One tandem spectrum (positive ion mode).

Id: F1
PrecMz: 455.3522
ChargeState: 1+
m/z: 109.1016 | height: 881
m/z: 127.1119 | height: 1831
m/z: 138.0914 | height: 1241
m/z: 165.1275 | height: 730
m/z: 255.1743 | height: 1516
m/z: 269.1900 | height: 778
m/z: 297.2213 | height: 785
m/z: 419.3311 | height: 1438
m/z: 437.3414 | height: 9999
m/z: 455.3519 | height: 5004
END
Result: The ion is C30H47O3+. tR 46.7 min.
Peak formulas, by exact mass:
  455.3519 C30H47O3+ (precursor)
  437.3414 C30H45O2+ (loss of H2O)
  419.3311 C30H43O+ (loss of 2 H2O)
  297.2213 C21H29O+
  269.1900 C19H25O+
  255.1743 C18H23O+
  165.1275 C11H17O+
  127.1119 C8H15O+
  109.1016 C8H13+

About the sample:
Sample origin: Aspergillus nidulans
MS platform: Q Exactive
Preparation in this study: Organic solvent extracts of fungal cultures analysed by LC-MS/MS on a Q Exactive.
Run details: extract: organic solvent extract; genotype: wild type; strain: FGSC A4
Study: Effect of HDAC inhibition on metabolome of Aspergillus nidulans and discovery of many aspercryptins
Tags: HDAC inhibition, natural products, Secondary Metabolites, aspercryptin, fellutamide
